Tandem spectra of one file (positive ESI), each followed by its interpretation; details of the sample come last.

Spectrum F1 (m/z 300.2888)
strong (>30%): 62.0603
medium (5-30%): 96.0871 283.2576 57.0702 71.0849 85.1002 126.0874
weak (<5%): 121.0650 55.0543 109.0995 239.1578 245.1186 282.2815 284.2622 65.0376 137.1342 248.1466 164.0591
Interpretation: NAE 16:0, C18H37NO2, [M+H]+; N-acylethanolamine by its class-specific fragments. The spectrum gives chain length, not branching or attachment site. Observed at 11.3 min.
Annotated peaks: 55.0543 = C4H7+ | 57.0702 = C4H9+ | 62.0603 = C2H8NO+ | 71.0849 = C5H11+ | 85.1002 = C6H13+

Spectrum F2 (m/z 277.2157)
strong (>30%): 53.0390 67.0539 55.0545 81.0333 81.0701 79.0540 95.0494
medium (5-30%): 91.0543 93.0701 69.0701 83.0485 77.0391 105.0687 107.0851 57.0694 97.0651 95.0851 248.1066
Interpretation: Ion C18H29O2+, likely [M+H]+ of C18H28O2; structure open. Estimated probability 0.86. Observed at 10.0 min.
Annotated peaks: 53.0390 = C4H5+ | 55.0545 = C4H7+ | 57.0694 = C4H9+ | 67.0539 = C5H7+ | 69.0701 = C5H9+ | 77.0391 = C6H5+ | 79.0540 = C6H7+ | 81.0333 = C5H5O+ | 81.0701 = C6H9+ | 83.0485 = C5H7O+ | 91.0543 = C7H7+ | 93.0701 = C7H9+ | 95.0494 = C6H7O+ | 95.0851 = C7H11+ | 97.0651 = C6H9O+ | 107.0851 = C8H11+

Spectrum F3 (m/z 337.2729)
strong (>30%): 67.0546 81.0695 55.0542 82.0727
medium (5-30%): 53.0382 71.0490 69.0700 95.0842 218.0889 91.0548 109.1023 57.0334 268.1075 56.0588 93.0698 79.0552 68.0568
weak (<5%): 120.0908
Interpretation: Composition C21H37O3+; not identified further. Estimated probability 1.00. Observed at 11.7 min.
Structure candidates for C21H36O3 [M+H]+, most likely first: oxiran-2-ylmethyl (9Z,12Z)-octadeca-9,12-dienoate, CCCCCC=CCC=CCCCCCCCC(=O)OCC1CO1, p=0.04 | 3-hexadec-15-enylidene-5-(hydroxymethyl)oxolan-2-one, C=CCCCCCCCCCCCCCC=C1CC(CO)OC1=O, p=0.04 | something else, p=0.92
Annotated peaks: 53.0382 = C4H5+ | 55.0542 = C4H7+ | 57.0334 = C3H5O+ | 67.0546 = C5H7+ | 69.0700 = C5H9+ | 71.0490 = C4H7O+ | 81.0695 = C6H9+ | 91.0548 = C7H7+ | 93.0698 = C7H9+

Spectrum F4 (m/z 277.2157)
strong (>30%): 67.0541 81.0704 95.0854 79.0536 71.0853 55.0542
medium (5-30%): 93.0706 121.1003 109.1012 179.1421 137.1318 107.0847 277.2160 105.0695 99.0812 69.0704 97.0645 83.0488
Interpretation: Composition C18H29O2+; not identified further. Estimated probability 1.00. Observed at 9.8 min.
Annotated peaks: 55.0542 = C4H7+ | 67.0541 = C5H7+ | 69.0704 = C5H9+ | 71.0853 = C5H11+ | 79.0536 = C6H7+ | 81.0704 = C6H9+ | 83.0488 = C5H7O+ | 93.0706 = C7H9+ | 95.0854 = C7H11+ | 97.0645 = C6H9O+ | 99.0812 = C6H11O+ | 105.0695 = C8H9+ | 107.0847 = C8H11+ | 109.1012 = C8H13+ | 121.1003 = C9H13+ | 137.1318 = C10H17+ | 179.1421 = C12H19O+ loss of C6H10O | 277.2160 = precursor

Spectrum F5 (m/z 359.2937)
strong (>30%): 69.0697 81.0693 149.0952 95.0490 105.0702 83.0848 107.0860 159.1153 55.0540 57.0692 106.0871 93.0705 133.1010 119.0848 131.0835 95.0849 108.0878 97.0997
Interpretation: Composition C24H39O2+; not identified further. Estimated probability 0.95. Observed at 10.5 min.
Annotated peaks: 55.0540 = C4H7+ | 57.0692 = C4H9+ | 69.0697 = C5H9+ | 81.0693 = C6H9+ | 83.0848 = C6H11+ | 93.0705 = C7H9+ | 95.0490 = C6H7O+ | 95.0849 = C7H11+ | 105.0702 = C8H9+ | 107.0860 = C8H11+ | 119.0848 = C9H11+ | 133.1010 = C10H13+ | 149.0952 = C10H13O+

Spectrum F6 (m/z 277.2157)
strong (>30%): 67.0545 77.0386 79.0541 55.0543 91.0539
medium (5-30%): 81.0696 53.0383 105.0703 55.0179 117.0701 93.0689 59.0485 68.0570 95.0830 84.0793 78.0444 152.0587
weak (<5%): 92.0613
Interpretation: Ion C18H29O2+, likely [M+H]+ of C18H28O2; structure open. Likely class: Fatty Acyls. Estimated probability 0.90. Observed at 9.8 min.
Annotated peaks: 53.0383 = C4H5+ | 55.0179 = C3H3O+ | 55.0543 = C4H7+ | 59.0485 = C3H7O+ | 67.0545 = C5H7+ | 77.0386 = C6H5+ | 79.0541 = C6H7+ | 81.0696 = C6H9+ | 91.0539 = C7H7+ | 93.0689 = C7H9+ | 105.0703 = C8H9+ | 117.0701 = C9H9+

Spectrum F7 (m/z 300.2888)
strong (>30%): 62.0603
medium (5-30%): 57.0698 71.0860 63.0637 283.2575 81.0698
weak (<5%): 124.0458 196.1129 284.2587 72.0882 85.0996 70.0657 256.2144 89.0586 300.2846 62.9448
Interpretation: Putatively Palmitoylethanolamide (C18H37NO2, [M+H]+): C(CCCCCCC)CCCCCCCC(=O)NCCO Shorthand NAE 16:0. The spectrum does not place double bonds or branches. (Organic acids and derivatives / Carboximidic acids and derivatives). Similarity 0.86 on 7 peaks. Observed at 11.3 min.
Annotated peaks: 57.0698 = C4H9+ | 62.0603 = C2H8NO+ | 71.0860 = C5H11+ | 81.0698 = C6H9+

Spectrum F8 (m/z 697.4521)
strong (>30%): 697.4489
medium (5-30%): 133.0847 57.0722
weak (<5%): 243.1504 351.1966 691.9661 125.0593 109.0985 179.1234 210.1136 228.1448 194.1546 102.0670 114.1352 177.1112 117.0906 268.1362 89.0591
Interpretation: No annotation. Observed at 11.2 min.

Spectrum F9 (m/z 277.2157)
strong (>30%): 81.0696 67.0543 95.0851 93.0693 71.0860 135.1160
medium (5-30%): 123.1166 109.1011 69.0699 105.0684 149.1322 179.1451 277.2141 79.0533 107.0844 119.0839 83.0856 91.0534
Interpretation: Composition C18H29O2+; not identified further. Likely class: Fatty Acyls. Estimated probability 1.00. Observed at 9.8 min.
Annotated peaks: 67.0543 = C5H7+ | 69.0699 = C5H9+ | 71.0860 = C5H11+ | 79.0533 = C6H7+ | 81.0696 = C6H9+ | 83.0856 = C6H11+ | 91.0534 = C7H7+ | 93.0693 = C7H9+ | 95.0851 = C7H11+ | 107.0844 = C8H11+ | 109.1011 = C8H13+ | 123.1166 = C9H15+ | 135.1160 = C10H15+ | 149.1322 = C11H17+ | 277.2141 = precursor

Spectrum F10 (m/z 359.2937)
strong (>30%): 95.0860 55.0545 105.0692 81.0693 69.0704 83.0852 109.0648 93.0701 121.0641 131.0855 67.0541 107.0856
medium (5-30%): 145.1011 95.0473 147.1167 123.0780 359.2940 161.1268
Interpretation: Composition C24H39O2+; not identified further. Estimated probability 0.96. Observed at 10.5 min.
Annotated peaks: 55.0545 = C4H7+ | 67.0541 = C5H7+ | 69.0704 = C5H9+ | 81.0693 = C6H9+ | 83.0852 = C6H11+ | 93.0701 = C7H9+ | 95.0860 = C7H11+ | 105.0692 = C8H9+ | 107.0856 = C8H11+ | 109.0648 = C7H9O+ | 121.0641 = C8H9O+ | 131.0855 = C10H11+ | 145.1011 = C11H13+ | 147.1167 = C11H15+ | 359.2940 = precursor

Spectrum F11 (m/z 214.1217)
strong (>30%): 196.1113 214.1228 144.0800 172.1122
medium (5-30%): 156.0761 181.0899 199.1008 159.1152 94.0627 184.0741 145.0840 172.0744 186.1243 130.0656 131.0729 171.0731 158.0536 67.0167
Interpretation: Composition C14H16NO+; not identified further. Estimated probability 0.98. Observed at 11.7 min.
Annotated peaks: 130.0656 = C9H8N+ loss of C5H8O | 144.0800 = C10H10N+ loss of C4H6O | 172.0744 = C11H10NO+ loss of C3H6 | 172.1122 = C12H14N+ loss of C2H2O | 196.1113 = C14H14N+ loss of H2O | 214.1228 = precursor

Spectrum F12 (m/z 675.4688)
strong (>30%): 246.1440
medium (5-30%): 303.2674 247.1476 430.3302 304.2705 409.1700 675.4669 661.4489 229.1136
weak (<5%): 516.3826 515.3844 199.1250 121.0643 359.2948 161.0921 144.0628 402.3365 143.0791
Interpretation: Unknown. Observed at 10.4 min.

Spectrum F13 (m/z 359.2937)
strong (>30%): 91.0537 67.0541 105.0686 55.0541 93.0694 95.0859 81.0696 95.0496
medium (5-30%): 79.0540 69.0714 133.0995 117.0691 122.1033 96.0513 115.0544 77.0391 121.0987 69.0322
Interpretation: Composition C24H39O2+; not identified further. Estimated probability 0.94. Observed at 10.5 min.
Annotated peaks: 55.0541 = C4H7+ | 67.0541 = C5H7+ | 77.0391 = C6H5+ | 79.0540 = C6H7+ | 81.0696 = C6H9+ | 91.0537 = C7H7+ | 93.0694 = C7H9+ | 95.0496 = C6H7O+ | 95.0859 = C7H11+ | 115.0544 = C9H7+ | 117.0691 = C9H9+

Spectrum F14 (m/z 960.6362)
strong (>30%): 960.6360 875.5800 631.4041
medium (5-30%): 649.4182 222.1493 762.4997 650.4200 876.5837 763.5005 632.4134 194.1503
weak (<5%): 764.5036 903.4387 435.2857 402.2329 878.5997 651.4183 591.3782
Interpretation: No annotation. Observed at 8.9 min.

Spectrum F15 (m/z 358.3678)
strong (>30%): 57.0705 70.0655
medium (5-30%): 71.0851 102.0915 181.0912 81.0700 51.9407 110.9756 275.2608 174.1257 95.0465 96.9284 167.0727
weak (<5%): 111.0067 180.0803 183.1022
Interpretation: Composition C22H48NO2+; not identified further. Estimated probability 0.95. Observed at 10.2 min.
Structure candidates, most likely first: Stearyldiethanolamine, CCCCCCCCCCCCCCCCCCN(CCO)CCO as [M+H]+, p=0.17 | Butyl stearate, CCCCCCCCCCCCCCCCCC(=O)OCCCC as [M+NH4]+, p=0.14 | behenic-acid, CCCCCCCCCCCCCCCCCCCCCC(=O)O as [M+NH4]+, p=0.11 | something else, p=0.58
Annotated peaks: 57.0705 = C4H9+ | 70.0655 = C4H8N+ | 71.0851 = C5H11+ | 81.0700 = C6H9+ | 102.0915 = C5H12NO+

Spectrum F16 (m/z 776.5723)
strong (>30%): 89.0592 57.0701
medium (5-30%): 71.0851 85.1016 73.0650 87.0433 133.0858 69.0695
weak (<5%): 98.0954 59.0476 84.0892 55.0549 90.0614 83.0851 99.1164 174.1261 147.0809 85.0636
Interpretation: Ion C38H82NO14+, likely [M+NH4]+ of C38H78O14; structure open. Likely class: Organooxygen compounds. Estimated probability 0.91. Observed at 10.6 min.
Structure candidates for C38H78O14 [M+NH4]+, most likely first: CCCCCCCCCCCCOCCOCCOCCOCCOCCOCCOCCOCCOCCOCCOCCOCCOCCO, p=0.47 | something else, p=0.53
Annotated peaks: 57.0701 = C4H9+ | 69.0695 = C5H9+ | 71.0851 = C5H11+ | 73.0650 = C4H9O+ | 85.1016 = C6H13+ | 87.0433 = C4H7O2+ | 89.0592 = C4H9O2+ | 133.0858 = C6H13O3+

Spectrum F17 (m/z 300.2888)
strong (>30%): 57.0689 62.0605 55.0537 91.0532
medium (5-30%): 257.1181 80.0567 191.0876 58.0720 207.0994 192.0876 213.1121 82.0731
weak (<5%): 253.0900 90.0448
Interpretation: Fragments are those of a N-acylethanolamine. Mass fits NAE 16:0, C18H37NO2, as [M+H]+. Observed at 11.4 min.
Annotated peaks: 55.0537 = C4H7+ | 57.0689 = C4H9+ | 62.0605 = C2H8NO+ | 91.0532 = C7H7+

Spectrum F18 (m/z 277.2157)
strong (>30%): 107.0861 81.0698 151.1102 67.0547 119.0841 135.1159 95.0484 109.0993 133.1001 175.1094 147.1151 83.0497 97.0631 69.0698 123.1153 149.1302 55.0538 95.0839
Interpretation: Composition C18H29O2+; not identified further. Estimated probability 0.99. Observed at 10.0 min.
Annotated peaks: 55.0538 = C4H7+ | 67.0547 = C5H7+ | 69.0698 = C5H9+ | 81.0698 = C6H9+ | 83.0497 = C5H7O+ | 95.0484 = C6H7O+ | 107.0861 = C8H11+ | 133.1001 = C10H13+ | 135.1159 = C10H15+

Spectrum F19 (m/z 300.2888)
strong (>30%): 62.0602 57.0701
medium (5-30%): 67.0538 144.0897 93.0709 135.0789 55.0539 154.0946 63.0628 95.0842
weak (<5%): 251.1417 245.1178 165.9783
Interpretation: Fragments are those of a N-acylethanolamine. Mass fits NAE 16:0, C18H37NO2, as [M+H]+. Observed at 11.3 min.
Annotated peaks: 55.0539 = C4H7+ | 57.0701 = C4H9+ | 62.0602 = C2H8NO+ | 67.0538 = C5H7+

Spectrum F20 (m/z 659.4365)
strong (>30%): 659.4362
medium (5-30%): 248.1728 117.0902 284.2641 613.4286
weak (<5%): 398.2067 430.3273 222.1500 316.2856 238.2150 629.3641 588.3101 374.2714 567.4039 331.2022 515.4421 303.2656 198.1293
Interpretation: No annotation. Observed at 11.6 min.

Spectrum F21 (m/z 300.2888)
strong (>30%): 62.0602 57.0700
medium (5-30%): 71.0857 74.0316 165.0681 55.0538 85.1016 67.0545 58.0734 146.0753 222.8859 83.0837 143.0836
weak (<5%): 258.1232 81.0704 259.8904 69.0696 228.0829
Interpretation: NAE 16:0, C18H37NO2, [M+H]+; N-acylethanolamine by its class-specific fragments. Observed at 11.4 min.
Annotated peaks: 55.0538 = C4H7+ | 57.0700 = C4H9+ | 62.0602 = C2H8NO+ | 67.0545 = C5H7+ | 71.0857 = C5H11+ | 81.0704 = C6H9+ | 85.1016 = C6H13+

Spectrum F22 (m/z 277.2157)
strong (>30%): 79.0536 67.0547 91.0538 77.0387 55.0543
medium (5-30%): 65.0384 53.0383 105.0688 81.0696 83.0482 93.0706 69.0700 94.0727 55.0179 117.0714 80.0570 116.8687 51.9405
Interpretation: Composition C18H29O2+; not identified further. Estimated probability 1.00. Observed at 9.8 min.
Annotated peaks: 53.0383 = C4H5+ | 55.0179 = C3H3O+ | 55.0543 = C4H7+ | 65.0384 = C5H5+ | 67.0547 = C5H7+ | 69.0700 = C5H9+ | 77.0387 = C6H5+ | 79.0536 = C6H7+ | 81.0696 = C6H9+ | 83.0482 = C5H7O+ | 91.0538 = C7H7+ | 93.0706 = C7H9+ | 105.0688 = C8H9+

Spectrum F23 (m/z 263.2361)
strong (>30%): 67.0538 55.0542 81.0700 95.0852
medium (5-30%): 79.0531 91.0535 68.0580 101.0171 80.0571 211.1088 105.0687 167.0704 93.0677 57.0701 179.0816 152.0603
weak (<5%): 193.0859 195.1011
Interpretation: Composition C18H31O+; not identified further. Likely class: Fatty Acyls. Estimated probability 1.00. Observed at 11.8 min.
Annotated peaks: 55.0542 = C4H7+ | 57.0701 = C4H9+ | 67.0538 = C5H7+ | 79.0531 = C6H7+ | 81.0700 = C6H9+ | 91.0535 = C7H7+ | 95.0852 = C7H11+ | 105.0687 = C8H9+

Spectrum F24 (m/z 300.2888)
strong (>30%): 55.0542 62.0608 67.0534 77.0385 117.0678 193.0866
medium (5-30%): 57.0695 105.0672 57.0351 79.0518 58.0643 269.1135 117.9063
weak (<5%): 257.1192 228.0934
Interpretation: N-acylethanolamine; NAE 16:0; C18H37NO2; [M+H]+. Observed at 11.3 min.
Annotated peaks: 55.0542 = C4H7+ | 57.0695 = C4H9+ | 58.0643 = C3H8N+ | 62.0608 = C2H8NO+ | 67.0534 = C5H7+ | 77.0385 = C6H5+

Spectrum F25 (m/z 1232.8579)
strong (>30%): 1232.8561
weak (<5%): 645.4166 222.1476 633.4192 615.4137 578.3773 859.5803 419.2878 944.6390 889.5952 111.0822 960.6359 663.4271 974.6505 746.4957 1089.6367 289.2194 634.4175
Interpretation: No annotation. Observed at 9.5 min.

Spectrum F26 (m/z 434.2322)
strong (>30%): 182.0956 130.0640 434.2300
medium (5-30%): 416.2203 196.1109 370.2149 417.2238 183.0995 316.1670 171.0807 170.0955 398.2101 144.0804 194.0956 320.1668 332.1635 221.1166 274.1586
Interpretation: Composition C27H32NO4+; not identified further. Likely class: Naphthopyrans. Estimated probability 0.96. Observed at 11.7 min.
Annotated peaks: 130.0640 = C9H8N+ | 144.0804 = C10H10N+ | 170.0955 = C12H12N+ | 171.0807 = C12H11O+ | 182.0956 = C13H12N+ | 194.0956 = C14H12N+ | 196.1109 = C14H14N+ | 221.1166 = C13H17O3+ | 274.1586 = C20H20N+ | 316.1670 = C19H24O4+• | 332.1635 = C22H22NO2+ | 370.2149 = C26H28NO+ loss of CH2O2 + H2O | 398.2101 = C27H28NO2+ loss of 2 H2O | 416.2203 = C27H30NO3+ loss of H2O | 434.2300 = precursor

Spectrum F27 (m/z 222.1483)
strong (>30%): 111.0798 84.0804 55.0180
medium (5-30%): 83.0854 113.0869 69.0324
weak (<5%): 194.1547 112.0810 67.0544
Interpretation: Composition C13H20NO2+; not identified further. May be an in-source fragment. Estimated probability 0.91. Observed at 9.0 min.
Annotated peaks: 55.0180 = C3H3O+ | 69.0324 = C4H5O+ | 83.0854 = C6H11+ | 84.0804 = C5H10N+ | 111.0798 = C7H11O+ | 194.1547 = C12H20NO+ loss of CO

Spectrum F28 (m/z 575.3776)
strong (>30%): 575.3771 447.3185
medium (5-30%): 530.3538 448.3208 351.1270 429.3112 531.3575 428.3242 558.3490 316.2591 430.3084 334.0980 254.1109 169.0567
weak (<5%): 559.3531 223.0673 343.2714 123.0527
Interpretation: Ion C29H52N4NaO6+, likely [M+Na]+ of C29H52N4O6; structure open. Estimated probability 0.97. Observed at 9.1 min.
Annotated peaks: 123.0527 = C4H8N2NaO+ | 254.1109 = C9H17N3NaO4+ | 351.1270 = C13H20N4NaO6+ | 429.3112 = C26H41N2O3+ | 530.3538 = C28H49N3NaO5+ loss of CH3NO | 558.3490 = C29H49N3NaO6+ loss of NH3 | 575.3771 = precursor

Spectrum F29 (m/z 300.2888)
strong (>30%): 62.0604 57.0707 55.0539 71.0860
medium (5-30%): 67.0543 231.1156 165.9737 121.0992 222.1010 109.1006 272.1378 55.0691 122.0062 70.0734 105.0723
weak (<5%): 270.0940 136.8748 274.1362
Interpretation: Level 3: NAE 16:0 | C18H37NO2 | [M+H]+. Observed at 11.3 min.
Annotated peaks: 55.0539 = C4H7+ | 57.0707 = C4H9+ | 62.0604 = C2H8NO+ | 67.0543 = C5H7+ | 71.0860 = C5H11+ | 109.1006 = C8H13+

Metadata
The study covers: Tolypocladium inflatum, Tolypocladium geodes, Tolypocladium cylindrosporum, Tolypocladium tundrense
Mass spectrometer: 6545 Q-TOF LC/MS
Preparation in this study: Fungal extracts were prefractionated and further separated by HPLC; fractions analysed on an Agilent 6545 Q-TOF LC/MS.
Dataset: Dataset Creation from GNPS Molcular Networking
